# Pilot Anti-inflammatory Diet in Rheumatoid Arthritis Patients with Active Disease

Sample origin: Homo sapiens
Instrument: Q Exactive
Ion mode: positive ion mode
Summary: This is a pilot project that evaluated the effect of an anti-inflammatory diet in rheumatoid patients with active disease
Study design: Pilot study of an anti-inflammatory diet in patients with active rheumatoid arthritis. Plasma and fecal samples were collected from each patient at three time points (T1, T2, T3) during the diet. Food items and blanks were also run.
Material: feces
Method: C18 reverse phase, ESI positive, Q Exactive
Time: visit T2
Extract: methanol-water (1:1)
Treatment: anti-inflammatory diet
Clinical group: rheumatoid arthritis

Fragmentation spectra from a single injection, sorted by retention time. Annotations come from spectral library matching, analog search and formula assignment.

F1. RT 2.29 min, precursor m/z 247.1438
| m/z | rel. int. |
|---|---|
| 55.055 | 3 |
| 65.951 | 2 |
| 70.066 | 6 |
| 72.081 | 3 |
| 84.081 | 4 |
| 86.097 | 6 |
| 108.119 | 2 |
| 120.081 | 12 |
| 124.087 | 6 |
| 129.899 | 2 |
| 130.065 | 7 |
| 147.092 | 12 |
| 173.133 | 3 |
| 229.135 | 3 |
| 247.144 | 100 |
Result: Tentative composition C14H19N2O2+.
Peak formulas, by exact mass: m/z 247.144 C14H19N2O2+ precursor; m/z 173.133 C13H17+ (loss of CH2N2O2); m/z 147.092 C9H11N2+; m/z 130.065 C9H8N+; m/z 120.081 C8H10N+; m/z 86.097 C5H12N+; m/z 84.081 C5H10N+; m/z 72.081 C4H10N+; m/z 70.066 C4H8N+; m/z 55.055 C4H7+

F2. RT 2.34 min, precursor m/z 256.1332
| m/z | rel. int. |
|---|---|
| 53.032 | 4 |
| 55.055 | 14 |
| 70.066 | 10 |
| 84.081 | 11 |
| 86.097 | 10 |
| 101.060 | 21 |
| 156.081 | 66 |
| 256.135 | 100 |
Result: Ion C16H18NO2+, likely [M]+ of C16H18NO2; structure open. Likely class: Pyridines and derivatives.
Peak formulas, by exact mass: m/z 256.135 C16H18NO2+ precursor; m/z 156.081 C11H10N+; m/z 101.060 C5H9O2+; m/z 86.097 C5H12N+; m/z 84.081 C5H10N+; m/z 70.066 C4H8N+; m/z 55.055 C4H7+
Candidates for C16H18NO2 [M]+, with the chance of each: O=C(O)CCCC[n+]1ccc(-c2ccccc2)cc1 (in silico) 0.18; none of these 0.82

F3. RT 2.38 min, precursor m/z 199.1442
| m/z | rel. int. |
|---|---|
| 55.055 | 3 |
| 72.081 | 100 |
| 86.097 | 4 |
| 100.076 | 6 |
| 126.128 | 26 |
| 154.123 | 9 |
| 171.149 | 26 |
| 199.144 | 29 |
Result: Ion formula C10H19N2O2+; adduct and structure open.
Peak formulas, by exact mass: m/z 199.144 C10H19N2O2+ precursor; m/z 171.149 C9H19N2O+ (loss of CO); m/z 154.123 C9H16NO+ (loss of CH3NO); m/z 126.128 C8H16N+ (loss of C2H3NO2); m/z 100.076 C5H10NO+ (loss of C5H9NO); m/z 86.097 C5H12N+; m/z 72.081 C4H10N+

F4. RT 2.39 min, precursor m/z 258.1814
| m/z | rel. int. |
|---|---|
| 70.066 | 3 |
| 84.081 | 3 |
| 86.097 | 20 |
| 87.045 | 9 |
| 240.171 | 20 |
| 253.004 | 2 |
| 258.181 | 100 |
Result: Tentative composition C12H24N3O3+.
Peak formulas, by exact mass: m/z 258.181 C12H24N3O3+ precursor; m/z 240.171 C12H22N3O2+ (loss of H2O); m/z 87.045 C4H7O2+; m/z 86.097 C5H12N+; m/z 84.081 C5H10N+; m/z 70.066 C4H8N+

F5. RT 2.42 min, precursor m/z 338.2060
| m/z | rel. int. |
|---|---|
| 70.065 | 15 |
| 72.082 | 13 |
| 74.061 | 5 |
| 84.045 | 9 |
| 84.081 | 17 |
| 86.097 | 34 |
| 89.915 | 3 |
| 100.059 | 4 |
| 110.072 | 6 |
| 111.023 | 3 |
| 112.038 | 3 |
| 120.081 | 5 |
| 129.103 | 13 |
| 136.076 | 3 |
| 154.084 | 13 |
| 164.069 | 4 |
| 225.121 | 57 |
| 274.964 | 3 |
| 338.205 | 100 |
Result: Ion C15H29N3NaO4+, likely [M+Na]+ of C15H29N3O4; structure open.
Peak formulas, by exact mass: m/z 338.205 C15H29N3NaO4+ precursor; m/z 225.121 C9H18N2NaO3+; m/z 164.069 C7H11NNaO2+; m/z 154.084 C6H13NNaO2+; m/z 136.076 C8H10NO+; m/z 129.103 C6H13N2O+; m/z 120.081 C8H10N+; m/z 112.038 C3H7NNaO2+; m/z 110.072 C5H8N3+; m/z 86.097 C5H12N+; m/z 84.081 C5H10N+; m/z 84.045 C4H6NO+; m/z 74.061 C3H8NO+; m/z 72.082 C4H10N+; m/z 70.065 C4H8N+

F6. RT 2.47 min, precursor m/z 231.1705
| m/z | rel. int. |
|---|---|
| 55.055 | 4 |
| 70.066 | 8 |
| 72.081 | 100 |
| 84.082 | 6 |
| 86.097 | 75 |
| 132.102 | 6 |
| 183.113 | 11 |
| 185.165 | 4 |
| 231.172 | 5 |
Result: C11H22N2O3, seen as [M+H]+. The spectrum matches ValylIsoleucine, CCC(C)C(NC(=O)C(N)C(C)C)C(=O)O (MSI level 2). A positional isomer or stereoisomer could give the same spectrum.
Peak formulas, by exact mass: m/z 231.172 C11H23N2O3+ precursor; m/z 185.165 C10H21N2O+ (loss of CH2O2); m/z 132.102 C6H14NO2+ (loss of C5H9NO); m/z 86.097 C5H12N+; m/z 84.082 C5H10N+; m/z 72.081 C4H10N+; m/z 70.066 C4H8N+; m/z 55.055 C4H7+

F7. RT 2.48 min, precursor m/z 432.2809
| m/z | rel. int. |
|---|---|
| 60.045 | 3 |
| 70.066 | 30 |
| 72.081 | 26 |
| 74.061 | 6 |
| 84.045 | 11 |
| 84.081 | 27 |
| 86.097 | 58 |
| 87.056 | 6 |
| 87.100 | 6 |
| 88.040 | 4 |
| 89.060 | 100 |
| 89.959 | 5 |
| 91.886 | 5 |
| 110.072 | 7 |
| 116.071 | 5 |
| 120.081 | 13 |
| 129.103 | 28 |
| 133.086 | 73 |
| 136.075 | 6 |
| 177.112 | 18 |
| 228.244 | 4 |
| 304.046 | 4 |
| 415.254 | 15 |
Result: Ion formula C18H42NO10+; adduct and structure open.
Peak formulas, by exact mass: m/z 415.254 C18H39O10+ (loss of NH3); m/z 177.112 C8H17O4+; m/z 133.086 C6H13O3+; m/z 89.060 C4H9O2+

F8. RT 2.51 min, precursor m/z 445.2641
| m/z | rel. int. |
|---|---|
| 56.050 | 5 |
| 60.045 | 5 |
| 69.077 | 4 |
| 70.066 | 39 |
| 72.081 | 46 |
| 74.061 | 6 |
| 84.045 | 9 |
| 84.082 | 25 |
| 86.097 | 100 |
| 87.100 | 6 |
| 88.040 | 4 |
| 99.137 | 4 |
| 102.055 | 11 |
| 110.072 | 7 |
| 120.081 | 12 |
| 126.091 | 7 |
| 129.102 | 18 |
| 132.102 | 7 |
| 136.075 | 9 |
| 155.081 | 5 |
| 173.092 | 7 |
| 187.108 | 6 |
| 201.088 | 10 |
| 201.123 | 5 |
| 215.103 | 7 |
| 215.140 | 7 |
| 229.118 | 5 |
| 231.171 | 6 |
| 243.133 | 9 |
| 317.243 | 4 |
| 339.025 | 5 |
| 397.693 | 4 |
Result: Ion C20H37N4O7+, likely [M+H]+ of C20H36N4O7; structure open.
Peak formulas, by exact mass: m/z 243.133 C11H19N2O4+; m/z 231.171 C11H23N2O3+; m/z 229.118 C10H17N2O4+; m/z 215.140 C10H19N2O3+; m/z 215.103 C9H15N2O4+; m/z 201.123 C9H17N2O3+; m/z 201.088 C8H13N2O4+; m/z 187.108 C8H15N2O3+; m/z 173.092 C7H13N2O3+; m/z 155.081 C7H11N2O2+; m/z 136.075 C8H10NO+; m/z 132.102 C6H14NO2+; m/z 129.102 C6H13N2O+; m/z 126.091 C7H12NO+; m/z 120.081 C8H10N+; m/z 110.072 C5H8N3+; m/z 102.055 C4H8NO2+; m/z 88.040 C3H6NO2+; m/z 86.097 C5H12N+; m/z 84.082 C5H10N+; m/z 84.045 C4H6NO+; m/z 74.061 C3H8NO+; m/z 72.081 C4H10N+; m/z 70.066 C4H8N+; m/z 60.045 C2H6NO+; m/z 56.050 C3H6N+
Candidates for C20H36N4O7 [M+H]+, with the chance of each: CCC(C)C(NC(=O)C(C)NC(=O)C(CCC(=O)O)NC(=O)C(N)CC(C)C)C(=O)O (in silico) 0.10; none of these 0.90

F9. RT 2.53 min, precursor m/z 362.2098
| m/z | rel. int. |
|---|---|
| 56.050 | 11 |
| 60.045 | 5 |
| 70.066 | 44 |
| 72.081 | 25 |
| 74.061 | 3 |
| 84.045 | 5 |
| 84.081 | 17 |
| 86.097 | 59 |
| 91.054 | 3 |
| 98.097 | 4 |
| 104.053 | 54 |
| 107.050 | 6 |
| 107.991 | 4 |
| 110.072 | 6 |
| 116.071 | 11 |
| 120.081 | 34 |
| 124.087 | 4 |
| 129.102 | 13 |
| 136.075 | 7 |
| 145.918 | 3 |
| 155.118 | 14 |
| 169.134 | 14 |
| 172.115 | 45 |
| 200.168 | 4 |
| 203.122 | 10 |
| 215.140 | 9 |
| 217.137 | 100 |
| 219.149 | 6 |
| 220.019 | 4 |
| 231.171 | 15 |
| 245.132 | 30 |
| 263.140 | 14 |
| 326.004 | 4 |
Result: Ion C16H32N3O4S+, likely [M+H]+ of C16H31N3O4S; structure open. Likely class: Carboxylic acids and derivatives.
Peak formulas, by exact mass: m/z 245.132 C11H21N2O2S+; m/z 231.171 C11H23N2O3+; m/z 219.149 C13H19N2O+; m/z 217.137 C10H21N2OS+; m/z 215.140 C10H19N2O3+; m/z 203.122 C9H19N2OS+; m/z 172.115 C9H18NS+; m/z 169.134 C9H17N2O+; m/z 155.118 C8H15N2O+; m/z 136.075 C8H10NO+; m/z 129.102 C6H13N2O+; m/z 120.081 C8H10N+; m/z 116.071 C5H10NO2+; m/z 110.072 C5H8N3+; m/z 107.050 C7H7O+; m/z 104.053 C4H10NS+; m/z 86.097 C5H12N+; m/z 84.081 C5H10N+; m/z 84.045 C4H6NO+; m/z 72.081 C4H10N+; m/z 70.066 C4H8N+; m/z 60.045 C2H6NO+; m/z 56.050 C3H6N+

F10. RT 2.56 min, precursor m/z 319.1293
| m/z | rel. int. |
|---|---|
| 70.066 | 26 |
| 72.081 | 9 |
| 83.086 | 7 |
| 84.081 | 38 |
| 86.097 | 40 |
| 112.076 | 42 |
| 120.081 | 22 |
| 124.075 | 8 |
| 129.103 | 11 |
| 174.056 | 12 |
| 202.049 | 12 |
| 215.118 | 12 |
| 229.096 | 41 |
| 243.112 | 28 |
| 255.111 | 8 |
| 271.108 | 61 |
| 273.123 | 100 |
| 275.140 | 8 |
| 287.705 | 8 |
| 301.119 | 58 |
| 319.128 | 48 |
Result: Ion C16H19N2O5+, likely [M+H]+ of C16H18N2O5; structure open.
Peak formulas, by exact mass: m/z 319.128 C16H19N2O5+ precursor; m/z 301.119 C16H17N2O4+ (loss of H2O); m/z 275.140 C15H19N2O3+ (loss of CO2); m/z 273.123 C15H17N2O3+ (loss of CH2O2); m/z 271.108 C15H15N2O3+ (loss of CH4O2); m/z 243.112 C14H15N2O2+ (loss of C2H4O3); m/z 229.096 C10H15NO5+•; m/z 215.118 C13H15N2O+; m/z 174.056 C10H8NO2+; m/z 129.103 C6H13N2O+; m/z 124.075 C7H10NO+; m/z 120.081 C8H10N+; m/z 112.076 C6H10NO+; m/z 86.097 C5H12N+; m/z 84.081 C5H10N+; m/z 83.086 C6H11+; m/z 72.081 C4H10N+; m/z 70.066 C4H8N+

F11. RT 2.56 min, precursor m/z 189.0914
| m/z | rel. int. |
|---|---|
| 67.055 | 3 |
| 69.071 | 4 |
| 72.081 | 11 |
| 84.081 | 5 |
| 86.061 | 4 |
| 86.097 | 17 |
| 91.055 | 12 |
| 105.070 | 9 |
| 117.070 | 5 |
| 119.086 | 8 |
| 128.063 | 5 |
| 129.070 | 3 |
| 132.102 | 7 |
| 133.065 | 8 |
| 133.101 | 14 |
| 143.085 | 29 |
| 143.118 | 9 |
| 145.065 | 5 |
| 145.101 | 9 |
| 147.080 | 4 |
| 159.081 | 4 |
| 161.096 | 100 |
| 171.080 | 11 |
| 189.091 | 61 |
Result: Formula only (level 4): ion C12H13O2+; adduct uncertain.
Peak formulas, by exact mass: m/z 189.091 C12H13O2+ precursor; m/z 171.080 C12H11O+ (loss of H2O); m/z 161.096 C11H13O+ (loss of CO); m/z 145.101 C11H13+ (loss of CO2); m/z 145.065 C10H9O+ (loss of C2H4O); m/z 143.085 C11H11+ (loss of CH2O2); m/z 133.101 C10H13+ (loss of C2O2); m/z 133.065 C9H9O+ (loss of C3H4O); m/z 119.086 C9H11+ (loss of C3H2O2); m/z 117.070 C9H9+ (loss of C3H4O2); m/z 105.070 C8H9+ (loss of C4H4O2); m/z 91.055 C7H7+ (loss of C5H6O2)

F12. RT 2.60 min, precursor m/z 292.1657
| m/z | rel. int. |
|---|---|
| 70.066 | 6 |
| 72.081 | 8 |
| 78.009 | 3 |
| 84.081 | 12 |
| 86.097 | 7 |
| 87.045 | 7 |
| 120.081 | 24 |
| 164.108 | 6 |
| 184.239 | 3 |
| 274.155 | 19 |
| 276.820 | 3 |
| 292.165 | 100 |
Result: Tentative composition C15H22N3O3+.
Peak formulas, by exact mass: m/z 292.165 C15H22N3O3+ precursor; m/z 274.155 C15H20N3O2+ (loss of H2O); m/z 164.108 C10H14NO+; m/z 120.081 C8H10N+; m/z 87.045 C4H7O2+; m/z 86.097 C5H12N+; m/z 84.081 C5H10N+; m/z 78.009 C3N3+; m/z 72.081 C4H10N+; m/z 70.066 C4H8N+

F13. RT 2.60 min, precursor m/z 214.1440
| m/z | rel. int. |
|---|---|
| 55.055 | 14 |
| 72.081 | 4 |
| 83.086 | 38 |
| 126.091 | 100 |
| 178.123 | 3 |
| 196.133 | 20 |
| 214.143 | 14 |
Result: Ion formula C11H20NO3+; adduct and structure open.
Peak formulas, by exact mass: m/z 214.143 C11H20NO3+ precursor; m/z 196.133 C11H18NO2+ (loss of H2O); m/z 126.091 C7H12NO+ (loss of C4H8O2); m/z 83.086 C6H11+; m/z 55.055 C4H7+

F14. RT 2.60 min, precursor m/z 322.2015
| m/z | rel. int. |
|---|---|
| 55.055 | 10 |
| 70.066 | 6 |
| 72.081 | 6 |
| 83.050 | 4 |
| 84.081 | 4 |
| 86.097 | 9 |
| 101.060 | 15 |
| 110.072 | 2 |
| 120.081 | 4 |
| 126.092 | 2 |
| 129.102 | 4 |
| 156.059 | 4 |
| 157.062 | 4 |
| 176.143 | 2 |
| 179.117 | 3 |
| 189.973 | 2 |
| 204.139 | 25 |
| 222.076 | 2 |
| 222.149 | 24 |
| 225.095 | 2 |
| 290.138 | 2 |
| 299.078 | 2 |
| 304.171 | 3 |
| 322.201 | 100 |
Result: Ion formula C18H28NO4+; adduct and structure open.
Peak formulas, by exact mass: m/z 322.201 C18H28NO4+ precursor; m/z 222.149 C13H20NO2+; m/z 222.076 C11H12NO4+; m/z 204.139 C13H18NO+; m/z 176.143 C12H18N+; m/z 126.092 C7H12NO+; m/z 120.081 C8H10N+; m/z 101.060 C5H9O2+; m/z 86.097 C5H12N+; m/z 84.081 C5H10N+; m/z 83.050 C5H7O+; m/z 72.081 C4H10N+; m/z 70.066 C4H8N+; m/z 55.055 C4H7+

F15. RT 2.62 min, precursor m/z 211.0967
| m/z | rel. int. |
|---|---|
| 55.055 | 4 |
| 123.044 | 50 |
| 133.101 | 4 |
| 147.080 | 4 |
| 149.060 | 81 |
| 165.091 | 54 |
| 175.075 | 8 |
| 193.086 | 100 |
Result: Ion C11H15O4+, likely [M+H]+ of C11H14O4; structure open.
Peak formulas, by exact mass: m/z 193.086 C11H13O3+ (loss of H2O); m/z 175.075 C11H11O2+ (loss of 2 H2O); m/z 165.091 C10H13O2+ (loss of CH2O2); m/z 149.060 C9H9O2+ (loss of C2H6O2); m/z 123.044 C7H7O2+ (loss of C4H8O2)
Candidates for C11H14O4 [M+H]+, with the chance of each: O=C(O)CCCCc1cc(O)cc(O)c1 0.42; 5-34DiHydroxyPhenylValeric acid, O=C(O)CCCCc1ccc(O)c(O)c1 0.08; none of these 0.50

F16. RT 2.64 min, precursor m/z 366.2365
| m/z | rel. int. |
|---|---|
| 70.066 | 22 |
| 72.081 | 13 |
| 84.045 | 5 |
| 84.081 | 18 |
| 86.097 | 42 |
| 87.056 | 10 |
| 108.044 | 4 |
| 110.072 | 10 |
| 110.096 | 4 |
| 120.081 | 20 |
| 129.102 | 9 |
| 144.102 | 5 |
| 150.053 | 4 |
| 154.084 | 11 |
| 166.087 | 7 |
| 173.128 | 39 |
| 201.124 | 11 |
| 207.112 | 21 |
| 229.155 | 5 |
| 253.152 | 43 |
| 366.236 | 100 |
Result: Ion C17H33N3NaO4+, likely [M+Na]+ of C17H33N3O4; structure open.
Peak formulas, by exact mass: m/z 366.236 C17H33N3NaO4+ precursor; m/z 253.152 C11H22N2NaO3+; m/z 229.155 C11H21N2O3+; m/z 201.124 C9H17N2O3+; m/z 173.128 C8H17N2O2+; m/z 166.087 C9H12NO2+; m/z 154.084 C6H13NNaO2+; m/z 150.053 C6H9NNaO2+; m/z 144.102 C7H14NO2+; m/z 129.102 C6H13N2O+; m/z 120.081 C8H10N+; m/z 110.072 C5H8N3+; m/z 108.044 C6H6NO+; m/z 87.056 C3H7N2O+; m/z 86.097 C5H12N+; m/z 84.081 C5H10N+; m/z 84.045 C4H6NO+; m/z 72.081 C4H10N+; m/z 70.066 C4H8N+

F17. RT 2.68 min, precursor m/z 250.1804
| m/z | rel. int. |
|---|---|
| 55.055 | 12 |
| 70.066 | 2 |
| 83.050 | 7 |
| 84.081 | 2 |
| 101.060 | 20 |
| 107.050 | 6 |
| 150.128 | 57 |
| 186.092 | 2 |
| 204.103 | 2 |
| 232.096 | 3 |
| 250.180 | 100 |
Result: Ion formula C15H24NO2+; adduct and structure open. Possibly formed in the source.
Peak formulas, by exact mass: m/z 250.180 C15H24NO2+ precursor; m/z 150.128 C10H16N+; m/z 107.050 C7H7O+; m/z 101.060 C5H9O2+; m/z 83.050 C5H7O+; m/z 55.055 C4H7+

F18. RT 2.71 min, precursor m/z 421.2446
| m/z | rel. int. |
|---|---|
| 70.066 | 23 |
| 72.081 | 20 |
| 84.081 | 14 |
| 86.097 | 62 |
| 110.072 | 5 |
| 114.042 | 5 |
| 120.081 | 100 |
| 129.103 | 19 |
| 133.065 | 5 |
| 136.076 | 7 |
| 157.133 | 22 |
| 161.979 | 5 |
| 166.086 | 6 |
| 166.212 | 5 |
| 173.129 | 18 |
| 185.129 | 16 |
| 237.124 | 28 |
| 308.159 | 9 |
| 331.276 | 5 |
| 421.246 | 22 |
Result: Ion C21H33N4O5+, likely [M+H]+ of C21H32N4O5; structure open.
Peak formulas, by exact mass: m/z 421.246 C21H33N4O5+ precursor; m/z 237.124 C12H17N2O3+; m/z 185.129 C9H17N2O2+; m/z 173.129 C8H17N2O2+; m/z 166.086 C9H12NO2+; m/z 157.133 C8H17N2O+; m/z 136.076 C8H10NO+; m/z 133.065 C9H9O+; m/z 129.103 C6H13N2O+; m/z 120.081 C8H10N+; m/z 110.072 C5H8N3+; m/z 86.097 C5H12N+; m/z 84.081 C5H10N+; m/z 72.081 C4H10N+; m/z 70.066 C4H8N+
